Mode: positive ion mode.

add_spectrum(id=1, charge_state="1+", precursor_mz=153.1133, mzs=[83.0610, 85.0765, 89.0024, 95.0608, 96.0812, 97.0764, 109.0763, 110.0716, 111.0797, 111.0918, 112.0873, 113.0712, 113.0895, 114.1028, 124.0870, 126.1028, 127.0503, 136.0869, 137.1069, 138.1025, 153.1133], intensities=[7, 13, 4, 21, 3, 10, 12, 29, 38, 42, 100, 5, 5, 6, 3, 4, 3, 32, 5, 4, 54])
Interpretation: The ion is C7H13N4+. Estimated probability 1.00. Retention 6.4 min.
Annotated peaks: 83.0610 C4H7N2+ (loss of C3H6N2) | 85.0765 C4H9N2+ (loss of C3H4N2) | 95.0608 C5H7N2+ (loss of C2H6N2) | 97.0764 C5H9N2+ (loss of C2H4N2) | 109.0763 C6H9N2+ (loss of CH4N2) | 110.0716 C5H8N3+ (loss of C2H5N) | 111.0918 C6H11N2+ (loss of CH2N2) | 112.0873 C5H10N3+ (loss of C2H3N) | 114.1028 C5H12N3+ (loss of C2HN) | 136.0869 C7H10N3+ (loss of NH3) | 153.1133 precursor

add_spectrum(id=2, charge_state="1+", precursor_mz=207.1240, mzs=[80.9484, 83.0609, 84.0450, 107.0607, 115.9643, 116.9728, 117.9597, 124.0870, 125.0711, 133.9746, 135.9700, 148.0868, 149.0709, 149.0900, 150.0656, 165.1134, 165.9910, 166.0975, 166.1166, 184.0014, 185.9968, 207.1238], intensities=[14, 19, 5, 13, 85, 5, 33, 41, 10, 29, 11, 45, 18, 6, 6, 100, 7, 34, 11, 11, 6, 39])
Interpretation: The ion is C10H15N4O+. Estimated probability 0.95. Retention 7.8 min.
Annotated peaks: 83.0609 C4H7N2+ | 84.0450 C4H6NO+ | 107.0607 C6H7N2+ | 124.0870 C6H10N3+ (loss of C4H5NO) | 125.0711 C6H9N2O+ (loss of C4H6N2) | 148.0868 C8H10N3+ (loss of C2H5NO) | 149.0709 C8H9N2O+ (loss of C2H6N2) | 150.0656 C7H8N3O+ (loss of C3H7N) | 165.1134 C8H13N4+ (loss of C2H2O) | 166.0975 C8H12N3O+ (loss of C2H3N) | 207.1238 precursor

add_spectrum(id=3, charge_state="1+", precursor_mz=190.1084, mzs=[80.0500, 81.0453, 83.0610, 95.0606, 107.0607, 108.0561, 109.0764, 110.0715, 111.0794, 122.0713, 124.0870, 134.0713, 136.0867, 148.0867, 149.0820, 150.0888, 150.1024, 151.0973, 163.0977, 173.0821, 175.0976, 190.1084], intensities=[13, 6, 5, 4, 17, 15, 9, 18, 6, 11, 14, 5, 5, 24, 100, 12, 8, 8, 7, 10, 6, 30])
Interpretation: The ion is C9H12N5+. Estimated probability 0.97. Retention 6.7 min.
Annotated peaks: 80.0500 C5H6N+ | 81.0453 C4H5N2+ | 83.0610 C4H7N2+ | 95.0606 C5H7N2+ (loss of C4H5N3) | 107.0607 C6H7N2+ (loss of C3H5N3) | 108.0561 C5H6N3+ (loss of C4H6N2) | 109.0764 C6H9N2+ (loss of C3H3N3) | 110.0715 C5H8N3+ (loss of C4H4N2) | 122.0713 C6H8N3+ (loss of C3H4N2) | 124.0870 C6H10N3+ (loss of C3H2N2) | 134.0713 C7H8N3+ (loss of C2H4N2) | 136.0867 C7H10N3+ (loss of C2H2N2) | 148.0867 C8H10N3+ (loss of CH2N2) | 149.0820 C7H9N4+ (loss of C2H3N) | 150.1024 C8H12N3+ (loss of CN2) | 151.0973 C7H11N4+ (loss of C2HN) | 163.0977 C8H11N4+ (loss of HCN) | 173.0821 C9H9N4+ (loss of NH3) | 190.1084 precursor

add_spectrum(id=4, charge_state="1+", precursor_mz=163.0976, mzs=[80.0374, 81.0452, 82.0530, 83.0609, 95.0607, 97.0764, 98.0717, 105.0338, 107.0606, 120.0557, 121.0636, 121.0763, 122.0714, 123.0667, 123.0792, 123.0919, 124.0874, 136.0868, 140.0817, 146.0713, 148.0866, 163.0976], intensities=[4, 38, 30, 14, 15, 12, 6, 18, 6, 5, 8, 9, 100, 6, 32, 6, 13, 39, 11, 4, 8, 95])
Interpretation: The ion is C8H11N4+. Estimated probability 1.00. Retention 6.8 min.
Annotated peaks: 81.0452 C4H5N2+ (loss of C4H6N2) | 83.0609 C4H7N2+ (loss of C4H4N2) | 95.0607 C5H7N2+ (loss of C3H4N2) | 97.0764 C5H9N2+ (loss of C3H2N2) | 98.0717 C4H8N3+ (loss of C4H3N) | 107.0606 C6H7N2+ (loss of C2H4N2) | 120.0557 C6H6N3+ (loss of C2H5N) | 121.0763 C7H9N2+ (loss of CH2N2) | 122.0714 C6H8N3+ (loss of C2H3N) | 124.0874 C6H10N3+ (loss of C2HN) | 136.0868 C7H10N3+ (loss of HCN) | 146.0713 C8H8N3+ (loss of NH3) | 163.0976 precursor

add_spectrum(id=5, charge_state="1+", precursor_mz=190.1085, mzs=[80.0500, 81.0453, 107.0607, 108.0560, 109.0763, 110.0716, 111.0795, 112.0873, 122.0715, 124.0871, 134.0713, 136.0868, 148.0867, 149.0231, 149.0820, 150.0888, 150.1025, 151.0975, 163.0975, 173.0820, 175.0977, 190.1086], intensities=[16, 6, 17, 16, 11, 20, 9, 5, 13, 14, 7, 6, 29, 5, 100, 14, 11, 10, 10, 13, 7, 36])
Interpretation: The ion is C9H12N5+. Estimated probability 0.97. Retention 6.3 min.
Annotated peaks: 80.0500 C5H6N+ | 81.0453 C4H5N2+ | 107.0607 C6H7N2+ (loss of C3H5N3) | 108.0560 C5H6N3+ (loss of C4H6N2) | 109.0763 C6H9N2+ (loss of C3H3N3) | 110.0716 C5H8N3+ (loss of C4H4N2) | 112.0873 C5H10N3+ (loss of C4H2N2) | 122.0715 C6H8N3+ (loss of C3H4N2) | 124.0871 C6H10N3+ (loss of C3H2N2) | 134.0713 C7H8N3+ (loss of C2H4N2) | 136.0868 C7H10N3+ (loss of C2H2N2) | 148.0867 C8H10N3+ (loss of CH2N2) | 149.0820 C7H9N4+ (loss of C2H3N) | 150.1025 C8H12N3+ (loss of CN2) | 151.0975 C7H11N4+ (loss of C2HN) | 163.0975 C8H11N4+ (loss of HCN) | 173.0820 C9H9N4+ (loss of NH3) | 190.1086 precursor

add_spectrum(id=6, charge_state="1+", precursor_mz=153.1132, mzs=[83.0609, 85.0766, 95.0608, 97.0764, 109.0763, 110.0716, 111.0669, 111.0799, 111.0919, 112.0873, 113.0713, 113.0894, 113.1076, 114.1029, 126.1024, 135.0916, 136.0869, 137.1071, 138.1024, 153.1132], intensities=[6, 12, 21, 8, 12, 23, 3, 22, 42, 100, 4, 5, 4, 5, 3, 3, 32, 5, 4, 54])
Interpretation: The ion is C7H13N4+. Estimated probability 1.00. Retention 7.0 min.
Annotated peaks: 83.0609 C4H7N2+ (loss of C3H6N2) | 85.0766 C4H9N2+ (loss of C3H4N2) | 95.0608 C5H7N2+ (loss of C2H6N2) | 97.0764 C5H9N2+ (loss of C2H4N2) | 109.0763 C6H9N2+ (loss of CH4N2) | 110.0716 C5H8N3+ (loss of C2H5N) | 111.0919 C6H11N2+ (loss of CH2N2) | 112.0873 C5H10N3+ (loss of C2H3N) | 114.1029 C5H12N3+ (loss of C2HN) | 136.0869 C7H10N3+ (loss of NH3) | 153.1132 precursor

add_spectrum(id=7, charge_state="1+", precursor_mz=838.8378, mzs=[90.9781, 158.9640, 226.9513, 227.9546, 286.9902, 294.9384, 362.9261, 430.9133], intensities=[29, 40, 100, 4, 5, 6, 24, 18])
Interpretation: No confident match or formula. Retention 7.8 min.

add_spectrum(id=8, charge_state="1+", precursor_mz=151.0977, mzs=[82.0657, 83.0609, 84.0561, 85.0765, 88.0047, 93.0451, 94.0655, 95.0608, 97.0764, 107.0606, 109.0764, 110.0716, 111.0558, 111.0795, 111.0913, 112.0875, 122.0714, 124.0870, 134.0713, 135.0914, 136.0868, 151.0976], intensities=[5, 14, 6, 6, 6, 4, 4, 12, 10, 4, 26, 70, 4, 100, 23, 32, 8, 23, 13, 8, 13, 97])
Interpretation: The ion is C7H11N4+. Estimated probability 0.99. Retention 7.3 min.
Annotated peaks: 82.0657 C5H8N+ (loss of C2H3N3) | 83.0609 C4H7N2+ (loss of C3H4N2) | 84.0561 C3H6N3+ (loss of C4H5N) | 85.0765 C4H9N2+ (loss of C3H2N2) | 93.0451 C5H5N2+ (loss of C2H6N2) | 95.0608 C5H7N2+ (loss of C2H4N2) | 97.0764 C5H9N2+ (loss of C2H2N2) | 107.0606 C6H7N2+ (loss of CH4N2) | 109.0764 C6H9N2+ (loss of CH2N2) | 110.0716 C5H8N3+ (loss of C2H3N) | 111.0913 C6H11N2+ (loss of CN2) | 112.0875 C5H10N3+ (loss of C2HN) | 122.0714 C6H8N3+ (loss of CH3N) | 124.0870 C6H10N3+ (loss of HCN) | 134.0713 C7H8N3+ (loss of NH3) | 151.0976 precursor

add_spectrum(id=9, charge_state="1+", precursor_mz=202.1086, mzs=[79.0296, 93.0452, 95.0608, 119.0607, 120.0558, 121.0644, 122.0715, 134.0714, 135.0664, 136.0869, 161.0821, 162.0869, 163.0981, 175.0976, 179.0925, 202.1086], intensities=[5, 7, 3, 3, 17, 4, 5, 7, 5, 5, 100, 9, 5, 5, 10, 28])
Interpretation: The ion is C10H12N5+. Estimated probability 0.99. Retention 7.3 min.
Annotated peaks: 79.0296 C4H3N2+ | 93.0452 C5H5N2+ | 120.0558 C6H6N3+ (loss of C4H6N2) | 122.0715 C6H8N3+ (loss of C4H4N2) | 134.0714 C7H8N3+ (loss of C3H4N2) | 136.0869 C7H10N3+ (loss of C3H2N2) | 161.0821 C8H9N4+ (loss of C2H3N) | 163.0981 C8H11N4+ (loss of C2HN) | 175.0976 C9H11N4+ (loss of HCN) | 202.1086 precursor

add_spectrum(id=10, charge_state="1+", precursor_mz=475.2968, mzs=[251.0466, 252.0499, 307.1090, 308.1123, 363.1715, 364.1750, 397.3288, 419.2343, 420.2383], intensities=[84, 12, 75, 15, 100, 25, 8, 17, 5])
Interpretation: Ion C28H44O4P+, likely [M+H]+ of C28H43O4P; structure open. Likely class: Organic phosphoric acids and derivatives. Estimated probability 0.90. Retention 6.4 min.
Annotated peaks: 251.0466 C12H12O4P+ | 307.1090 C16H20O4P+ | 363.1715 C20H28O4P+ | 419.2343 C24H36O4P+ (loss of C4H8)
Structure candidates for C28H43O4P [M+H]+, most likely first: bis(2,4-ditert-butylphenyl) hydrogen phosphate, CC(C)(C)c1ccc(OP(=O)(O)Oc2ccc(C(C)(C)C)cc2C(C)(C)C)c(C(C)(C)C)c1: 0.30 | bis(2,6-ditert-butylphenyl) hydrogen phosphate, CC(C)(C)c1cccc(C(C)(C)C)c1OP(=O)(O)Oc1c(C(C)(C)C)cccc1C(C)(C)C: 0.07 | CC(C)(C)CC(C)(C)c1ccc(OP(=O)(O)Oc2ccc(C(C)(C)CC(C)(C)C)cc2)cc1: 0.04 | bis(3,5-ditert-butylphenyl) hydrogen phosphate, CC(C)(C)c1cc(OP(=O)(O)Oc2cc(C(C)(C)C)cc(C(C)(C)C)c2)cc(C(C)(C)C)c1: 0.03 | none of these: 0.56

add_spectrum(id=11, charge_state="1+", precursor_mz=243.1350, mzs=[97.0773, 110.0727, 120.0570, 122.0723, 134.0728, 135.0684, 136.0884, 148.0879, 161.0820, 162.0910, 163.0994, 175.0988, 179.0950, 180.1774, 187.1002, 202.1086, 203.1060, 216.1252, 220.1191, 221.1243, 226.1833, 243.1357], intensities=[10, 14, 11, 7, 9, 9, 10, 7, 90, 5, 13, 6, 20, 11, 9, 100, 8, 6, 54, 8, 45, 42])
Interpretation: The ion is C12H15N6+. Another ion of the same compound would help confirm this. Estimated probability 0.97. Retention 6.7 min.
Annotated peaks: 122.0723 C6H8N3+ | 148.0879 C8H10N3+ (loss of C4H5N3) | 161.0820 C8H9N4+ (loss of C4H6N2) | 175.0988 C9H11N4+ (loss of C3H4N2) | 202.1086 C10H12N5+ (loss of C2H3N) | 216.1252 C11H14N5+ (loss of HCN) | 243.1357 precursor

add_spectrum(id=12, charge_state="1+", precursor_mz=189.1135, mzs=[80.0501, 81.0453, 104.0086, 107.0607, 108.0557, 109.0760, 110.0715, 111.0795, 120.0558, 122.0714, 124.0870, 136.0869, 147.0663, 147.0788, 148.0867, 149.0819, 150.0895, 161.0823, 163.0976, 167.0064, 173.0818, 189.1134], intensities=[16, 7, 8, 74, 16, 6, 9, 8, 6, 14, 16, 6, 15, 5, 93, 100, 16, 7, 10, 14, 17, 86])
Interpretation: Best ion formula, uncertain: C10H13N4+. Estimated probability 0.88. Retention 7.5 min.
Annotated peaks: 80.0501 C5H6N+ | 81.0453 C4H5N2+ | 107.0607 C6H7N2+ (loss of C4H6N2) | 108.0557 C5H6N3+ (loss of C5H7N) | 109.0760 C6H9N2+ (loss of C4H4N2) | 110.0715 C5H8N3+ (loss of C5H5N) | 120.0558 C6H6N3+ (loss of C4H7N) | 122.0714 C6H8N3+ (loss of C4H5N) | 124.0870 C6H10N3+ (loss of C4H3N) | 136.0869 C7H10N3+ (loss of C3H3N) | 147.0663 C7H7N4+ (loss of C3H6) | 148.0867 C8H10N3+ (loss of C2H3N) | 149.0819 C7H9N4+ (loss of C3H4) | 150.0895 C7H10N4+• | 161.0823 C8H9N4+ (loss of C2H4) | 163.0976 C8H11N4+ (loss of C2H2) | 173.0818 C9H9N4+ (loss of CH4) | 189.1134 precursor

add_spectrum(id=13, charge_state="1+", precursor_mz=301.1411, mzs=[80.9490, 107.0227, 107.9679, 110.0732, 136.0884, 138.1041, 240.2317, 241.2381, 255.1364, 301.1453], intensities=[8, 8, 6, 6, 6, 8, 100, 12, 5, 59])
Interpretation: Unassigned. Retention 7.7 min.

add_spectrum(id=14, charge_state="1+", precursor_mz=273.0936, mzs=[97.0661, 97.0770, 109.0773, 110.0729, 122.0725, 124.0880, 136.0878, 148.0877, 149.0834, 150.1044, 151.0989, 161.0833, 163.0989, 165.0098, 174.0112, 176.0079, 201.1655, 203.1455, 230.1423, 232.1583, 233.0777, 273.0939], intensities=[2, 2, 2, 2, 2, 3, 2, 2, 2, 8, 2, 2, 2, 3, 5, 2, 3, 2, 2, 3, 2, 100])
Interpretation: Unknown. Retention 7.7 min.

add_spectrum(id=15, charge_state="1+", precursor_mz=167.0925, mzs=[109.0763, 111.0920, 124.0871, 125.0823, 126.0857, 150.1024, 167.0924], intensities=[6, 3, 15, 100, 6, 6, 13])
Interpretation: Ion C7H11N4O+, likely [M+H]+ of C7H10N4O; structure open. Likely class: Organonitrogen compounds. Estimated probability 0.95. Retention 7.1 min.
Annotated peaks: 109.0763 C6H9N2+ (loss of CH2N2O) | 124.0871 C6H10N3+ (loss of HNCO) | 125.0823 C5H9N4+ (loss of C2H2O) | 167.0924 precursor
Structure candidates for C7H10N4O [M+H]+, most likely first: CC(=O)Nc1nc(C)nc(C)n1 (in silico): 0.06 | CC(=O)Nc1nnc(C)c(C)n1 (in silico): 0.05 | N-[6-(methylamino)pyrimidin-4-yl]acetamide, CNc1cc(NC(C)=O)ncn1: 0.04 | none of these: 0.85

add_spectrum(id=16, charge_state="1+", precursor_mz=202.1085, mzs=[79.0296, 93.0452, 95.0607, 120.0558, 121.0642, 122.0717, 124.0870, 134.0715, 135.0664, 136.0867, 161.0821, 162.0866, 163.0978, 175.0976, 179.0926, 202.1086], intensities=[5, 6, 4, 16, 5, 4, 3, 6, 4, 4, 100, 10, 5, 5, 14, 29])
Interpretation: The ion is C10H12N5+. Estimated probability 0.99. Retention 6.7 min.
Annotated peaks: 79.0296 C4H3N2+ | 93.0452 C5H5N2+ | 120.0558 C6H6N3+ (loss of C4H6N2) | 134.0715 C7H8N3+ (loss of C3H4N2) | 136.0867 C7H10N3+ (loss of C3H2N2) | 161.0821 C8H9N4+ (loss of C2H3N) | 163.0978 C8H11N4+ (loss of C2HN) | 175.0976 C9H11N4+ (loss of HCN) | 202.1086 precursor

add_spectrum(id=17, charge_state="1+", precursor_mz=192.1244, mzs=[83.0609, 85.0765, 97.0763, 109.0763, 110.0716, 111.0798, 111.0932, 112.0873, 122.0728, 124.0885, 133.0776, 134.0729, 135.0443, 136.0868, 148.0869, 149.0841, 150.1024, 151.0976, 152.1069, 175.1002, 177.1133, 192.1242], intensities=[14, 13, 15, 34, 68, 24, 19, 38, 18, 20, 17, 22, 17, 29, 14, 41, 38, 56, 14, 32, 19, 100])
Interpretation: The ion is C9H14N5+. Estimated probability 0.96. Retention 7.1 min.
Annotated peaks: 83.0609 C4H7N2+ | 85.0765 C4H9N2+ | 97.0763 C5H9N2+ (loss of C4H5N3) | 109.0763 C6H9N2+ (loss of C3H5N3) | 110.0716 C5H8N3+ (loss of C4H6N2) | 112.0873 C5H10N3+ (loss of C4H4N2) | 136.0868 C7H10N3+ (loss of C2H4N2) | 148.0869 C8H10N3+ (loss of CH4N2) | 150.1024 C8H12N3+ (loss of CH2N2) | 151.0976 C7H11N4+ (loss of C2H3N) | 192.1242 precursor

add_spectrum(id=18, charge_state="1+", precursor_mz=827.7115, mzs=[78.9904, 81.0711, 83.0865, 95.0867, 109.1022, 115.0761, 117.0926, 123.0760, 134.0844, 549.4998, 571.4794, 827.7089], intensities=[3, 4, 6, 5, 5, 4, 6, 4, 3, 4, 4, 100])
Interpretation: No annotation. Retention 7.3 min.

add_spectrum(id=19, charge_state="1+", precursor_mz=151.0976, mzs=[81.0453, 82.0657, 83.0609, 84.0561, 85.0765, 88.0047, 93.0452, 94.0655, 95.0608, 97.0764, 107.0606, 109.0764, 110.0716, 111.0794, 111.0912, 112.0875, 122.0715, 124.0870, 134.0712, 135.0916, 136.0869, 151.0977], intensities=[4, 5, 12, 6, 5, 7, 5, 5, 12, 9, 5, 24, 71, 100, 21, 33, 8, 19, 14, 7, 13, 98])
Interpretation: The ion is C7H11N4+. Estimated probability 0.99. Retention 6.8 min.
Annotated peaks: 82.0657 C5H8N+ (loss of C2H3N3) | 83.0609 C4H7N2+ (loss of C3H4N2) | 84.0561 C3H6N3+ (loss of C4H5N) | 85.0765 C4H9N2+ (loss of C3H2N2) | 93.0452 C5H5N2+ (loss of C2H6N2) | 94.0655 C6H8N+ (loss of CH3N3) | 95.0608 C5H7N2+ (loss of C2H4N2) | 97.0764 C5H9N2+ (loss of C2H2N2) | 107.0606 C6H7N2+ (loss of CH4N2) | 109.0764 C6H9N2+ (loss of CH2N2) | 110.0716 C5H8N3+ (loss of C2H3N) | 111.0912 C6H11N2+ (loss of CN2) | 112.0875 C5H10N3+ (loss of C2HN) | 122.0715 C6H8N3+ (loss of CH3N) | 124.0870 C6H10N3+ (loss of HCN) | 134.0712 C7H8N3+ (loss of NH3) | 151.0977 precursor

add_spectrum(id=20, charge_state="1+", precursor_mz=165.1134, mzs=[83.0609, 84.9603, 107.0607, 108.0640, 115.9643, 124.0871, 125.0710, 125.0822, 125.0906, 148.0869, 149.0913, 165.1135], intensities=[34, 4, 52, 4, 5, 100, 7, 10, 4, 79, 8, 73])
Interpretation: The ion is C8H13N4+. Estimated probability 1.00. Retention 7.8 min.
Annotated peaks: 83.0609 C4H7N2+ (loss of C4H6N2) | 107.0607 C6H7N2+ (loss of C2H6N2) | 124.0871 C6H10N3+ (loss of C2H3N) | 125.0822 C5H9N4+ (loss of C3H4) | 148.0869 C8H10N3+ (loss of NH3) | 165.1135 precursor

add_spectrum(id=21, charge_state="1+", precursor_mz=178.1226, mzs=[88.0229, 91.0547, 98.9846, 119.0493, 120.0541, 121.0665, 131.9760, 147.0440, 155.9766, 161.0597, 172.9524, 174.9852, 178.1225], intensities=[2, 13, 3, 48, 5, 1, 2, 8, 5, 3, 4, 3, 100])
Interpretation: The ion is C11H16NO+. Estimated probability 1.00. Retention 8.7 min.
Annotated peaks: 91.0547 C7H7+ (loss of C4H9NO) | 119.0493 C8H7O+ (loss of C3H9N) | 178.1225 precursor

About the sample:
Sample origin: Homo sapiens
MS platform: Q Exactive
Preparation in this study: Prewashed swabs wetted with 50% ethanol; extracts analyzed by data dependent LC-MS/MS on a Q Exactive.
Extract: 50% ethanol swab
Material: skin and surface swab
Project: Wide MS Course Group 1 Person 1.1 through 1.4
